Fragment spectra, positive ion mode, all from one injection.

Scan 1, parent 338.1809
141.0911,1000 "C8H13O2+ (loss of C6H15NO6)";
164.0707,378 "C9H10NO2+ (loss of C5H18O6)";
136.0758,339;
152.0707,334 "C8H10NO2+ (loss of C6H18O6)";
81.0706,269 "C6H9+";
159.1016,214 "C8H15O3+ (loss of C6H13NO5)";
95.0863,205 "C7H11+";
97.0654,205 "C6H9O+";
123.0807,203 "C8H11O+";
137.0597,149 "C8H9O2+"
Composition C14H28NO8+; not identified further. CE 27.5.

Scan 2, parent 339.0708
177.0547,1000 "C10H9O3+ (loss of C5H6O6)";
203.0338,700 "C11H7O4+ (loss of C4H8O5)";
233.0443,626 "C12H9O5+ (loss of C3H6O4)";
205.0493,581 "C11H9O4+ (loss of C4H6O5)";
339.0706,487 "precursor";
321.0602,395 "C15H13O8+ (loss of H2O)";
251.0551,356 "C12H11O6+ (loss of C3H4O3)";
139.0390,311 "C7H7O3+";
295.0445,275 "C13H11O8+ (loss of C2H4O)";
215.0337,274 "C12H7O4+ (loss of C3H8O5)"
C15H15O9+; most likely C15H14O9 as [M+H]+. No structure assigned. CE 27.5.

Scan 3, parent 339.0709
203.0339,1000 "C11H7O4+ (loss of C4H8O5)";
321.0605,690 "C15H13O8+ (loss of H2O)";
177.0547,662 "C10H9O3+ (loss of C5H6O6)";
339.0713,438 "precursor";
233.0444,352 "C12H9O5+ (loss of C3H6O4)";
205.0496,334 "C11H9O4+ (loss of C4H6O5)";
251.0552,217 "C12H11O6+ (loss of C3H4O3)";
295.0451,213 "C13H11O8+ (loss of C2H4O)";
247.0601,207 "C13H11O5+ (loss of C2H4O4)";
139.0390,166 "C7H7O3+"
Composition C15H15O9+; not identified further. CE 27.5.

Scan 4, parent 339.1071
147.0440,1000 "C9H7O2+ (loss of C7H12O6)";
119.0494,262 "C8H7O+";
91.0547,127 "C7H7+"
Composition C16H19O8+; not identified further. CE 27.5.

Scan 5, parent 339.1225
339.1223,1000 "precursor";
307.0962,835 "C19H15O4+ (loss of CH4O)";
311.1273,517 "C19H19O4+ (loss of CO)";
264.0779,459 "C17H12O3+•";
251.1066,393 "C17H15O2+ (loss of C3H4O3)";
279.1012,303 "C18H15O3+ (loss of C2H4O2)";
219.0802,293 "C16H11O+ (loss of C4H8O4)";
235.0749,273 "C16H11O2+ (loss of C4H8O3)";
177.0544,247 "C10H9O3+ (loss of C10H10O2)";
229.0858,242 "C14H13O3+ (loss of C6H6O2)"
Composition C20H19O5+; not identified further. CE 27.5.

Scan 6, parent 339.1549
339.1547,1000 "precursor";
321.1442,378 "C16H21N2O5+ (loss of H2O)";
207.1127,158 "C11H15N2O2+ (loss of C5H8O4)";
303.1337,157 "C16H19N2O4+ (loss of 2 H2O)";
275.1388,118 "C15H19N2O3+ (loss of CH2O2 + H2O)";
257.1285,110 "C15H17N2O2+ (loss of CH6O4)";
229.1334,82 "C14H17N2O+ (loss of C2H6O5)";
247.1442,78 "C14H19N2O2+ (loss of C2H4O4)";
293.1491,71 "C15H21N2O4+ (loss of CH2O2)";
219.1125,52 "C12H15N2O2+ (loss of C4H8O4)"
Composition C16H23N2O6+; not identified further. CE 27.5.

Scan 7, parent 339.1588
307.1326,1000 "C20H19O3+ (loss of CH4O)";
283.0963,625 "C17H15O4+ (loss of C4H8)";
339.1587,421 "precursor";
240.0779,175 "C15H12O3+•";
277.0859,162 "C18H13O3+ (loss of C3H10O)";
268.0728,115 "C16H12O4+•";
292.1089,115 "C19H16O3+•";
279.1377,111 "C19H19O2+ (loss of C2H4O2)";
265.0860,96 "C17H13O3+ (loss of C4H10O)";
308.1360,93
Composition C21H23O4+; not identified further. CE 27.5.

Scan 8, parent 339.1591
307.1327,1000 "C20H19O3+ (loss of CH4O)";
283.0963,651 "C17H15O4+ (loss of C4H8)";
339.1593,412 "precursor";
240.0780,210 "C15H12O3+•";
277.0860,183 "C18H13O3+ (loss of C3H10O)";
279.1380,130 "C19H19O2+ (loss of C2H4O2)";
292.1089,127 "C19H16O3+•";
268.0727,114 "C16H12O4+•";
265.0858,110 "C17H13O3+ (loss of C4H10O)";
308.1360,93
Composition C21H23O4+; not identified further. CE 27.5.

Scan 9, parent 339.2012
141.1273,1000 "C9H17O+ (loss of C6H14O7)";
147.0442,943 "C9H7O2+ (loss of C6H24O6)";
81.0705,750 "C6H9+";
122.0604,722;
71.0499,713 "C4H7O+";
150.0556,530;
67.0550,497 "C5H7+";
159.1380,497 "C9H19O2+ (loss of C6H12O6)";
177.0539,455 "C10H9O3+ (loss of C5H22O5)";
69.0342,293 "C4H5O+"
C15H31O8+; most likely C15H30O8 as [M+H]+. No structure assigned. Likely class: Fatty Acyls. CE 27.5.

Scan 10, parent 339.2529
97.1016,1000 "C7H13+";
55.0551,484 "C4H7+";
143.1067,428 "C8H15O2+ (loss of C12H20O2)";
177.0547,352;
95.0860,347 "C7H11+";
81.0705,238 "C6H9+";
145.0285,202;
125.0962,193 "C8H13O+";
69.0707,187 "C5H9+";
321.2425,109 "C20H33O3+ (loss of H2O)"
Composition C20H35O4+; not identified further. CE 27.5.

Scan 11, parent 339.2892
339.2895,1000 "precursor";
69.0706,546 "C5H9+";
55.0551,407 "C4H7+";
81.0705,405 "C6H9+";
83.0862,405 "C6H11+";
95.0860,345 "C7H11+";
67.0550,320 "C5H7+";
97.1016,236 "C7H13+";
57.0343,195 "C3H5O+";
121.1014,194 "C9H13+"
C21H39O3+; most likely C21H40O4 as [M+H-H2O]+. No structure assigned. Likely class: Glycerolipids. CE 27.5.

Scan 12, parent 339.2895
339.2893,1000 "precursor";
69.0707,588 "C5H9+";
55.0551,516 "C4H7+";
83.0862,367 "C6H11+";
81.0706,351 "C6H9+";
67.0550,347 "C5H7+";
95.0860,329 "C7H11+";
97.1017,206 "C7H13+";
57.0708,190 "C4H9+";
57.0344,186 "C3H5O+"
C21H39O3+; most likely C21H40O4 as [M+H-H2O]+. No structure assigned. Likely class: Glycerolipids. CE 27.5.

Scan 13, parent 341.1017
137.0597,1000 "C8H9O2+";
217.0492,113 "C12H9O4+ (loss of C7H8O2)";
122.0364,111 "C7H6O2+•";
341.1017,82 "precursor";
109.0651,70 "C7H9O+";
323.0911,63 "C19H15O5+ (loss of H2O)";
94.0418,55;
269.0805,44 "C16H13O4+ (loss of C3H4O2)"
Composition C19H17O6+; not identified further. CE 27.5.

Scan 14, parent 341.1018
137.0597,1000 "C8H9O2+";
122.0365,132 "C7H6O2+•";
217.0494,112 "C12H9O4+ (loss of C7H8O2)";
341.1016,82 "precursor";
109.0652,66 "C7H9O+";
94.0418,63;
323.0910,56 "C19H15O5+ (loss of H2O)";
269.0810,44 "C16H13O4+ (loss of C3H4O2)"
Composition C19H17O6+; not identified further. CE 27.5.

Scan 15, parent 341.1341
207.0764,1000 "C10H11N2O3+ (loss of C5H10O4)";
323.1236,311 "C15H19N2O6+ (loss of H2O)";
341.1342,228 "precursor";
81.0342,156 "C5H5O+";
69.0343,140 "C4H5O+";
161.0710,94 "C9H9N2O+ (loss of C6H12O6)";
163.0867,78 "C9H11N2O+ (loss of C6H10O6)";
189.0660,67 "C10H9N2O2+ (loss of C5H12O5)";
191.0816,58 "C10H11N2O2+ (loss of C5H10O5)";
99.0445,57 "C5H7O2+"
C15H21N2O7+; most likely C15H20N2O7 as [M+H]+. No structure assigned. CE 27.5.

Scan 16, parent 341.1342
207.0764,1000 "C10H11N2O3+ (loss of C5H10O4)";
323.1235,311 "C15H19N2O6+ (loss of H2O)";
341.1343,191 "precursor";
81.0342,187 "C5H5O+";
69.0343,154 "C4H5O+";
161.0710,111 "C9H9N2O+ (loss of C6H12O6)";
163.0865,66 "C9H11N2O+ (loss of C6H10O6)";
99.0445,65 "C5H7O2+";
189.0658,63 "C10H9N2O2+ (loss of C5H12O5)";
71.0499,59 "C4H7O+"
C15H21N2O7+; most likely C15H20N2O7 as [M+H]+. No structure assigned. CE 27.5.

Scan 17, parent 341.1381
309.1117,1000 "C19H17O4+ (loss of CH4O)";
265.0857,846 "C17H13O3+ (loss of C3H8O2)";
341.1380,302 "precursor";
222.0674,178 "C15H10O2+•";
250.0622,108 "C16H10O3+•";
266.0911,97;
310.1157,79;
194.0727,54;
237.0908,54 "C16H13O2+ (loss of C4H8O3)";
234.0674,42
Composition C20H21O5+; not identified further. CE 27.5.

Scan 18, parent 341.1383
341.1381,1000 "precursor";
285.0761,610 "C16H13O5+ (loss of C4H8)";
95.0861,509 "C7H11+";
81.0705,394 "C6H9+";
123.0806,393 "C8H11O+";
313.1426,367;
257.0809,344 "C15H13O4+ (loss of C5H8O)";
242.0574,337 "C14H10O4+•";
69.0460,304;
151.0751,282 "C9H11O2+ (loss of C11H10O3)"
Composition C20H21O5+; not identified further. CE 27.5.

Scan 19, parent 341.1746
178.0988,1000 "C11H14O2+•";
163.0753,692 "C10H11O2+ (loss of C11H14O2)";
107.0495,579 "C7H7O+";
203.1066,512 "C13H15O2+ (loss of C8H10O2)";
162.0676,441 "C10H10O2+•";
149.0234,357 "C8H5O3+ (loss of C13H20O)";
151.0755,239 "C9H11O2+ (loss of C12H14O2)";
103.0546,219 "C8H7+";
300.1365,216 "C18H20O4+•";
188.0831,200 "C12H12O2+•"
Composition C21H25O4+; not identified further. CE 27.5.

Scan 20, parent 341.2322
81.0705,1000 "C6H9+";
95.0860,987 "C7H11+";
67.0550,907 "C5H7+";
109.1015,473 "C8H13+";
79.0549,361 "C6H7+";
69.0707,352 "C5H9+";
93.0704,344 "C7H9+";
323.2209,306 "C19H31O4+ (loss of H2O)";
121.1014,304 "C9H13+";
55.0551,277 "C4H7+"
Composition C19H33O5+; not identified further. CE 27.5.

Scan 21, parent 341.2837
341.2838,1000 "precursor";
95.0860,750 "C7H11+";
107.0859,571 "C8H11+";
109.1015,562 "C8H13+";
121.1013,507 "C9H13+";
81.0705,493 "C6H9+";
119.0857,452 "C9H11+";
93.0704,425 "C7H9+";
105.0702,318 "C8H9+";
133.1013,314 "C10H13+"
Composition C24H37O+; not identified further. CE 27.5.

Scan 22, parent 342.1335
216.0655,1000 "C12H10NO3+ (loss of C7H10O2)";
232.0603,187 "C12H10NO4+ (loss of C7H10O)";
81.0705,143 "C6H9+";
109.0651,86 "C7H9O+";
118.0654,68 "C8H8N+";
146.0600,67 "C9H8NO+ (loss of C10H12O4)";
127.0754,61 "C7H11O2+";
79.0549,51 "C6H7+";
217.0690,51;
214.0501,40 "C12H8NO3+ (loss of C7H12O2)"
Ion formula probably C19H20NO5+. CE 27.5.

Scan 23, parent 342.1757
117.0912,1000 "C6H13O2+";
127.0754,411 "C7H11O2+";
163.0964,210 "C7H15O4+ (loss of C6H13NO5)";
99.0810,198 "C6H11O+";
324.1267,197;
109.0650,169 "C7H9O+";
81.0705,137 "C6H9+";
208.0798,124;
85.0291,115 "C4H5O2+";
69.0343,98 "C4H5O+"
C13H28NO9+; most likely C13H24O9 as [M+NH4]+. No structure assigned. Likely class: Fatty Acyls. CE 27.5.

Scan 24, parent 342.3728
342.3727,1000 "precursor";
57.0707,93 "C4H9+";
328.0941,73;
174.1852,55 "C10H24NO+ (loss of C12H24)";
230.2478,48 "C14H32NO+ (loss of C8H16)";
71.0862,46 "C5H11+";
327.0859,35;
62.0608,31 "C2H8NO+";
299.0913,23;
72.0815,21 "C4H10N+"
C22H48NO+; most likely C22H47NO as [M+H]+. No structure assigned. Likely class: Organonitrogen compounds. CE 27.5.
Chance of each structure for C22H47NO [M+H]+: CCCCCCCCCCCCN(CCO)CCCCCCCC (in silico), p=0.11; something else, p=0.89

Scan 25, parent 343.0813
151.0390,1000 "C8H7O3+ (loss of C10H8O4)";
325.0705,840 "C18H13O6+ (loss of H2O)";
193.0132,219 "C9H5O5+ (loss of C9H10O2)";
211.0237,99 "C9H7O6+ (loss of C9H8O)";
310.0469,85;
326.0739,71;
282.0518,54;
135.0441,45 "C8H7O2+"
C18H15O7+; most likely C18H14O7 as [M+H]+. No structure assigned. CE 27.5.

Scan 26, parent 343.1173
283.0963,1000 "C17H15O4+ (loss of C2H4O2)";
151.0390,906 "C8H7O3+ (loss of C11H12O3)";
325.1069,428 "C19H17O5+ (loss of H2O)";
268.0729,192 "C16H12O4+•";
297.1120,103 "C18H17O4+ (loss of CH2O2)";
251.0702,97 "C16H11O3+ (loss of C3H8O3)";
223.0752,92 "C15H11O2+ (loss of C4H8O4)";
343.1170,88 "precursor";
137.0596,74 "C8H9O2+";
284.0998,67
Composition C19H19O6+; not identified further. CE 27.5.

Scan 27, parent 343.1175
325.1067,1000 "C19H17O5+ (loss of H2O)";
295.0963,354 "C18H15O4+ (loss of CH4O2)";
135.0441,159 "C8H7O2+";
310.0833,123 "C18H14O5+•";
151.0390,114 "C8H7O3+ (loss of C11H12O3)";
282.0881,108 "C17H14O4+•";
67.0550,96 "C5H7+";
281.0806,88 "C17H13O4+ (loss of C2H6O2)";
326.1100,79;
181.0495,77 "C9H9O4+ (loss of C10H10O2)"
C19H19O6+; most likely C19H18O6 as [M+H]+. No structure assigned. CE 27.5.

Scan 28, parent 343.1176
343.1176,1000 "precursor";
327.0862,560 "C18H15O6+ (loss of CH4)";
328.0931,151;
299.0913,128 "C17H15O5+ (loss of C2H4O)";
151.0391,120;
270.0889,45;
314.0776,38;
167.0339,33 "C8H7O4+ (loss of C11H12O2)";
312.0629,30;
313.0703,24 "C17H13O6+ (loss of C2H6)"
C19H18O6, [M+H]+: 5,7,3',4'-Tetramethoxyflavone or an isomer (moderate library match). O(C)c1ccc(-c2cc(=O)c3c(OC)cc(OC)cc3o2)cc1OC. Class: Flavonoids. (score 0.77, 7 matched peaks). CE 27.5.

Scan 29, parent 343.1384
135.0804,1000 "C9H11O+";
181.0494,854 "C9H9O4+ (loss of C7H14O4)";
163.0753,427 "C10H11O2+ (loss of C6H12O6)";
81.0341,405 "C5H5O+";
107.0858,318 "C8H11+";
181.0854,207 "C10H13O3+ (loss of C6H10O5)";
325.1281,167 "C16H21O7+ (loss of H2O)";
91.0547,161 "C7H7+";
69.0343,158 "C4H5O+";
109.0288,156 "C6H5O2+"
Composition C16H23O8+; not identified further. CE 27.5.

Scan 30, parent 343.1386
135.0804,1000 "C9H11O+";
163.0754,554 "C10H11O2+ (loss of C6H12O6)";
107.0859,274 "C8H11+";
181.0495,248 "C9H9O4+ (loss of C7H14O4)";
311.1273,209;
91.0547,205 "C7H7+";
137.0596,198 "C8H9O2+";
81.0341,194 "C5H5O+";
181.0856,180 "C10H13O3+ (loss of C6H10O5)";
161.0598,156 "C10H9O2+ (loss of C6H14O6)"
Composition C16H23O8+; not identified further. CE 27.5.

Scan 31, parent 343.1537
311.1273,1000 "C19H19O4+ (loss of CH4O)";
181.0494,981 "C9H9O4+ (loss of C11H14O)";
135.0804,965 "C9H11O+";
137.0597,947 "C8H9O2+";
163.0754,893 "C10H11O2+ (loss of C10H12O3)";
161.0597,671 "C10H9O2+ (loss of C10H14O3)";
175.0753,579 "C11H11O2+ (loss of C9H12O3)";
343.1541,573 "precursor";
297.1128,459 "C18H17O4+ (loss of C2H6O)";
299.1274,414 "C18H19O4+ (loss of C2H4O)"
Composition C20H23O5+; not identified further. CE 27.5.

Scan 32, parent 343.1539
311.1275,1000 "C19H19O4+ (loss of CH4O)";
137.0597,705 "C8H9O2+";
161.0597,594 "C10H9O2+ (loss of C10H14O3)";
175.0754,568 "C11H11O2+ (loss of C9H12O3)";
297.1125,398 "C18H17O4+ (loss of C2H6O)";
163.0755,397 "C10H11O2+ (loss of C10H12O3)";
299.1275,395 "C18H19O4+ (loss of C2H4O)";
343.1539,356 "precursor";
181.0497,336 "C9H9O4+ (loss of C11H14O)";
107.0496,298 "C7H7O+"
Composition C20H23O5+; not identified further. CE 27.5.

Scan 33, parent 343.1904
205.0859,1000 "C12H13O3+ (loss of C9H14O)";
223.0963,957 "C12H15O4+ (loss of C9H12)";
343.1898,488 "precursor";
95.0860,318 "C7H11+";
229.0859,267 "C14H13O3+ (loss of C7H14O)";
177.0911,254 "C11H13O2+ (loss of C10H14O2)";
91.0548,250 "C7H7+";
105.0702,221 "C8H9+";
247.0965,213 "C14H15O4+ (loss of C7H12)";
325.1795,210 "C21H25O3+ (loss of H2O)"
Composition C21H27O4+; not identified further. CE 27.5.

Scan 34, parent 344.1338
147.0440,1000 "C9H7O2+ (loss of C6H15NO6)";
165.0547,483 "C9H9O3+ (loss of C6H13NO5)";
85.0290,170 "C4H5O2+";
119.0493,162 "C8H7O+";
91.0547,51 "C7H7+"
C15H22NO8+; most likely C15H18O8 as [M+NH4]+. No structure assigned. Likely class: Organooxygen compounds. CE 27.5.

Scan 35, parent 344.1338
147.0440,1000 "C9H7O2+ (loss of C6H15NO6)";
165.0547,523 "C9H9O3+ (loss of C6H13NO5)";
119.0494,195 "C8H7O+";
85.0291,172 "C4H5O2+";
91.0548,69 "C7H7+";
97.0290,47 "C5H5O2+";
148.0473,46;
123.0443,44 "C7H7O2+";
69.0343,43 "C4H5O+";
194.9739,43
C15H22NO8+; most likely C15H18O8 as [M+NH4]+. No structure assigned. Likely class: Organooxygen compounds. CE 27.5.

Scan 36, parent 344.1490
200.0705,1000 "C12H10NO2+ (loss of C7H12O3)";
81.0705,71 "C6H9+";
91.0547,66 "C7H7+";
326.1385,61 "C19H20NO4+ (loss of H2O)";
201.0739,55;
132.0808,45 "C9H10N+"
Composition C19H22NO5+; not identified further. CE 27.5.

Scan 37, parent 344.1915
165.1123,1000 "C7H17O4+ (loss of C6H13NO5)";
103.0758,700 "C5H11O2+";
59.0500,671 "C3H7O+";
89.0603,216 "C4H9O2+";
85.0291,162 "C4H5O2+";
133.0860,104 "C6H13O3+";
164.0709,98 "C9H10NO2+ (loss of C4H20O7)";
147.0441,55 "C9H7O2+ (loss of C4H23NO7)";
97.0290,51 "C5H5O2+";
69.0343,46 "C4H5O+"
C13H30NO9+; most likely C13H26O9 as [M+NH4]+. No structure assigned. Likely class: Organooxygen compounds. CE 27.5.
Chance of each structure for C13H26O9 [M+NH4]+: COCCOCCOCCOC1OC(CO)C(O)C(O)C1O (in silico), p=0.16; something else, p=0.84

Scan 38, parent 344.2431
170.1175,1000 "C9H16NO2+ (loss of C9H18O3)";
326.2323,698 "C18H32NO4+ (loss of H2O)";
97.1016,509 "C7H13+";
139.1117,374 "C9H15O+";
69.0706,329 "C5H9+";
125.0962,324 "C8H13O+";
174.1490,324 "C9H20NO2+ (loss of C9H14O3)";
156.1383,319 "C9H18NO+ (loss of C9H16O4)";
189.1120,315 "C9H17O4+ (loss of C9H17NO)";
55.0551,294 "C4H7+"
C18H34NO5+; most likely C18H33NO5 as [M+H]+. No structure assigned. CE 27.5.

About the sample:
Species named by the depositors: Callistemon rigidus
Instrument: Q Exactive
Title: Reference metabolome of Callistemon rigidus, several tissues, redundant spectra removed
